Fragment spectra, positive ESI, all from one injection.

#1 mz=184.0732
low abundance, up to 5%	138.9641,106.0370,105.0336,71.0736
less abundant, 5 to 30%	156.9747,98.9845 [H4O4P+ (loss of C5H11N)],60.0813 [C3H10N+ protonated trimethylamine]
abundant, over 30%	184.0730 [precursor],124.9998 [C2H6O4P+ (loss of C3H9N)],86.0968 [C5H12N+ (loss of H3PO4)]
What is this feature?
[M]+ of Phosphocholine (C5H15NO4P); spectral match. C(COP(=O)(O)O)[N+](C)(C)C. Class: Organic nitrogen compounds > Organonitrogen compounds. tR 1.3 min. Energy setting: 40.

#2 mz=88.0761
low abundance, up to 5%	71.0497 [C4H7O+ (loss of NH3)],70.9794,69.9835,61.0288,60.0447 [C2H6NO+ (loss of C2H4)],56.0501 [C3H6N+ (loss of CH4O)]
less abundant, 5 to 30%	72.0447 [C3H6NO+ (loss of CH4)],70.0657 [C4H8N+ (loss of H2O)],55.0548
abundant, over 30%	88.0760 [precursor]
What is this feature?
Composition C4H10NO+; not identified further. tR 1.3 min. Energy setting: 40.
Chance of each structure for C4H9NO [M+H]+: Isobutyramide, CC(C)C(N)=O 34%; Dimethylacetamide, CC(=O)N(C)C 17%; Butyramide, CCCC(N)=O 13%; 2-amino-2-methylcyclopropan-1-ol, CC1(N)CC1O 4%; butanal oxime, CCCC=NO 4%; something else 28%

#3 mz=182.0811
low abundance, up to 5%	137.0789
less abundant, 5 to 30%	165.0542 [C9H9O3+ (loss of NH3)],147.0438 [C9H7O2+ (loss of H2O + NH3)],123.0440 [C7H7O2+ (loss of C2H5NO)],119.0491 [C8H7O+ (loss of CH5NO2)],113.9639,95.0495 [C6H7O+ (loss of C3H5NO2)],91.0545 [C7H7+ (loss of C2H5NO3)],77.0390 [C6H5+]
abundant, over 30%	136.0755 [C8H10NO+ (loss of CH2O2)],105.0336 [C7H5O+ (loss of C2H7NO2)]
What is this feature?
Composition C9H12NO3+; not identified further. tR 1.3 min. Energy setting: 40.

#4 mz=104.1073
low abundance, up to 5%	95.0492,86.9931,79.0544,68.9827,58.0656 [C3H8N+ (loss of C2H6O)]
abundant, over 30%	104.1071 [precursor],60.0813 [C3H10N+ (loss of C2H4O)]
What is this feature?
Composition C5H14NO+; not identified further. Class: Organonitrogen compounds. May be an in-source fragment. tR 1.3 min. Energy setting: 40.

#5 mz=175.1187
less abundant, 5 to 30%	159.0760,158.0916 [C6H12N3O2+ (loss of NH3)],156.9744,130.0972 [C5H12N3O+ (loss of CH3NO)],113.0708,72.0814 [C4H10N+]
abundant, over 30%	175.1184 [precursor],116.0706 [C5H10NO2+ from *CCCC(N)C(=O)O],70.0656 [C4H8N+],60.0561
What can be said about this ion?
[M+H]+, C6H14N4O2, N=C(N)NCCCC(N)C(=O)O, Arginine [level 2]. (Organic acids and derivatives / Carboxylic acids and derivatives). tR 1.3 min. Energy setting: 40.

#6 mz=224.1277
low abundance, up to 5%	210.0109,209.0109,130.0842,103.0549 [C8H7+],95.0486 [C6H7O+],94.0737,84.0448 [C4H6NO+],70.0656 [C4H8N+]
less abundant, 5 to 30%	129.1020,121.0647 [C8H9O+],119.0490 [C8H7O+],91.0543 [C7H7+],86.0968 [C5H12N+],84.0811 [C5H10N+],79.0546 [C6H7+],77.0386 [C6H5+],60.0812 [C3H10N+],58.0657 [C3H8N+]
abundant, over 30%	224.1277 [precursor],165.0544 [C9H9O3+ (loss of C3H9N)],93.0702 [C7H9+]
Annotation?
Composition C12H18NO3+; not identified further. tR 1.3 min. Energy setting: 40.
Chance of each structure for C12H18NO3 [M]+: tyrosine betaine, C[N+](C)(C)C(Cc1ccc(O)cc1)C(=O)O 10%; C[N+](C)(C)CC(OC(=O)O)c1ccccc1 (in silico) 5%; something else 85%

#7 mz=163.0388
low abundance, up to 5%	147.0266,145.0625,145.0343,137.0438,134.0310,122.0691,121.0401,118.0485,117.0564,110.0711,107.0853,107.0487 [C7H7O+ (loss of C2O2)],105.0332 [C7H5O+ (loss of C2H2O2)],92.0256 [C6H4O+•],87.9935,86.9900,86.0957,79.0542 [C6H7+ (loss of C3O3)],75.0063,73.0106,60.9908,60.0447,59.0687,58.9952,57.0702,56.0498,53.0390
less abundant, 5 to 30%	146.0352,135.0444 [C8H7O2+ (loss of CO)],133.0281 [C8H5O2+ (loss of CH2O)],121.0645,95.0494,84.9602,77.0389 [C6H5+ (loss of C3H2O3)],58.0658
abundant, over 30%	163.0382 [precursor]
Identity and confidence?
Composition C9H7O3+; not identified further. tR 1.3 min. Energy setting: 40.
Chance of each structure: 4-Methylphthalic anhydride, Cc1ccc2c(c1)C(=O)OC2=O as [M+H]+ 15%; 3-Methylphthalic anhydride, Cc1cccc2c1C(=O)OC2=O as [M+H]+ 7%; 3-hydroxy-4-methoxy-3H-2-benzofuran-1-one, COc1cccc2c1C(O)OC2=O as [M+H-H2O]+ 5%; something else 73%

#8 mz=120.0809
low abundance, up to 5%	104.0580,92.0580,77.0392 [C6H5+ (loss of C2H5N)],74.0605,56.0500 [C3H6N+ (loss of C5H4)]
less abundant, 5 to 30%	93.0702 [C7H9+ (loss of HCN)],91.0543 [C7H7+ (loss of CH3N)]
abundant, over 30%	120.0808 [precursor],103.0544 [C8H7+ (loss of NH3)]
Which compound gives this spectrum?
Composition C8H10N+; not identified further. May be an in-source fragment. tR 1.3 min. Energy setting: 40.

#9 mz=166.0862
less abundant, 5 to 30%	121.0842,103.0544 [C8H7+ (loss of CH5NO2)]
abundant, over 30%	120.0808 [C8H10N+ (loss of CH2O2)]
Which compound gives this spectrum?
Phenylalanine, C9H11NO2, [M+H]+, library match (level 2). SMILES c1(CC(N)C(=O)O)ccccc1. (Carboxylic acids and derivatives). tR 1.4 min. Energy setting: 40.

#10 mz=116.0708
low abundance, up to 5%	71.0691
less abundant, 5 to 30%	116.0708 [precursor]
abundant, over 30%	70.0656 [C4H8N+ (loss of CH2O2)]
Annotation?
Composition C5H10NO2+; not identified further. Class: Carboxylic acids and derivatives. May be an in-source fragment. tR 1.4 min. Energy setting: 40.

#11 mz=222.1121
low abundance, up to 5%	120.0812 [C8H10N+]
less abundant, 5 to 30%	209.0110,207.0348,205.0231,195.0370,179.9902,177.0247,163.0391 [C9H7O3+ (loss of C3H9N)],162.9575,156.9751,149.0230 [C8H5O3+ (loss of C4H11N)],118.0415 [C8H6O+•],107.0492 [C7H7O+],86.0968 [C5H12N+],84.0811 [C5H10N+],73.0471,72.0808 [C4H10N+],70.0656 [C4H8N+],59.0738
abundant, over 30%	222.1124 [precursor],178.1223 [C11H16NO+ (loss of CO2)],135.0443 [C8H7O2+ (loss of C4H9NO)],119.0493 [C8H7O+],91.0547 [C7H7+],58.0656 [C3H8N+]
What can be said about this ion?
Composition C12H16NO3+; not identified further. tR 1.4 min. Energy setting: 40.

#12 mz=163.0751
less abundant, 5 to 30%	146.0350,145.0591,145.0359,136.0478,134.0310,122.0676,117.0399,107.0845,107.0487 [C7H7O+ (loss of C3H4O)],105.0332 [C7H5O+ (loss of C3H6O)],104.0534,92.0255 [C6H4O+•],91.0540 [C7H7+ (loss of C3H4O2)],80.0675,79.0542 [C6H7+ (loss of C4H4O2)],61.0110,60.9910,60.0446,58.0655,57.0705,56.0498,53.0389 [C4H5+]
abundant, over 30%	163.0727,135.0441 [C8H7O2+ (loss of C2H4)],133.0281 [C8H5O2+ (loss of C2H6)],121.0644 [C8H9O+ (loss of C2H2O)],95.0491 [C6H7O+ (loss of C4H4O)],84.9601,77.0389 [C6H5+ (loss of C4H6O2)]
Identity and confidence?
Composition C10H11O2+; not identified further. tR 1.4 min. Energy setting: 40.
Chance of each structure for C10H12O3 [M+H-H2O]+: Ethyl 4-methoxybenzoate, CCOC(=O)c1ccc(OC)cc1 36%; something else 64%

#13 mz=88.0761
low abundance, up to 5%	71.0729,71.0490 [C4H7O+ (loss of NH3)],71.0124,70.9800,69.9836,60.0450 [C2H6NO+ (loss of C2H4)],56.0499 [C3H6N+ (loss of CH4O)],53.0391 [C4H5+ (loss of H2O + NH3)]
less abundant, 5 to 30%	72.0448 [C3H6NO+ (loss of CH4)],70.0654 [C4H8N+ (loss of H2O)],55.0549
abundant, over 30%	88.0760 [precursor]
Identity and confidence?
Composition C4H10NO+; not identified further. tR 1.4 min. Energy setting: 40.
Chance of each structure for C4H9NO [M+H]+: Isobutyramide, CC(C)C(N)=O 34%; Dimethylacetamide, CC(=O)N(C)C 17%; Butyramide, CCCC(N)=O 13%; 2-amino-2-methylcyclopropan-1-ol, CC1(N)CC1O 4%; butanal oxime, CCCC=NO 4%; something else 28%

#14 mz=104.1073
low abundance, up to 5%	95.0493,79.0544,58.0655 [C3H8N+ (loss of C2H6O)]
less abundant, 5 to 30%	86.9929,68.9826
abundant, over 30%	104.1071 [precursor],60.0813 [C3H10N+ (loss of C2H4O)]
What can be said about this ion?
Composition C5H14NO+; not identified further. Class: Organonitrogen compounds. May be an in-source fragment. tR 1.4 min. Energy setting: 40.

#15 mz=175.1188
less abundant, 5 to 30%	159.0757,158.0923 [C6H12N3O2+ (loss of NH3)],156.9743,130.0974 [C5H12N3O+ (loss of CH3NO)],116.0707 [C5H10NO2+ (loss of CH5N3)],113.0712,72.0813 [C4H10N+]
abundant, over 30%	175.1184 [precursor],70.0656 [C4H8N+],60.0561
What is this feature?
[M+H]+ of C6H14N4O2. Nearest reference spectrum Arginine, N=C(N)NCCCC(N)C(=O)O; the fit is partial, so an isomer is as likely. Belongs to Organic acids and derivatives > Carboxylic acids and derivatives. tR 1.4 min. Energy setting: 40.

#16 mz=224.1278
low abundance, up to 5%	213.7623,166.0578,129.1015,95.0488 [C6H7O+],94.0725,86.0967 [C5H12N+],84.0804 [C5H10N+]
less abundant, 5 to 30%	121.0648 [C8H9O+],119.0490 [C8H7O+],91.0543 [C7H7+],79.0547 [C6H7+],77.0388 [C6H5+],60.0810 [C3H10N+],58.0656 [C3H8N+]
abundant, over 30%	224.1274 [precursor],165.0545 [C9H9O3+ (loss of C3H9N)],93.0700 [C7H9+]
What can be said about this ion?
Composition C12H18NO3+; not identified further. tR 1.4 min. Energy setting: 40.
Chance of each structure for C12H18NO3 [M]+: tyrosine betaine, C[N+](C)(C)C(Cc1ccc(O)cc1)C(=O)O 10%; C[N+](C)(C)CC(OC(=O)O)c1ccccc1 (in silico) 5%; something else 85%

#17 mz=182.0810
less abundant, 5 to 30%	165.0540 [C9H9O3+ (loss of NH3)],147.0441 [C9H7O2+ (loss of H2O + NH3)],123.0441 [C7H7O2+ (loss of C2H5NO)],119.0491 [C8H7O+ (loss of CH5NO2)],113.9639,95.0494 [C6H7O+ (loss of C3H5NO2)],91.0547 [C7H7+ (loss of C2H5NO3)],77.0392 [C6H5+]
abundant, over 30%	136.0754 [C8H10NO+ (loss of CH2O2)],105.0336 [C7H5O+ (loss of C2H7NO2)]
Which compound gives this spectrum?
Likely formula C9H11NO3 ([M+H]+, ion C9H12NO3+). tR 1.4 min. Energy setting: 40.

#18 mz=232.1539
low abundance, up to 5%	86.0966,86.0322,84.0811
less abundant, 5 to 30%	173.0802 [C8H13O4+ (loss of C3H9N)],72.0815,60.0814 [C3H10N+]
abundant, over 30%	232.1541 [precursor],85.0287 [C4H5O2+]
Which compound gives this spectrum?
CAR 4:0, C11H21NO4, [M+H]+ (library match). Class: acylcarnitine. tR 1.4 min. Energy setting: 40.

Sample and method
Organism or sample type: Homo sapiens
Acquired on: Thermo Orbitrap Exploris 120
Method: positive ion mode, C18
Material: whole blood
Run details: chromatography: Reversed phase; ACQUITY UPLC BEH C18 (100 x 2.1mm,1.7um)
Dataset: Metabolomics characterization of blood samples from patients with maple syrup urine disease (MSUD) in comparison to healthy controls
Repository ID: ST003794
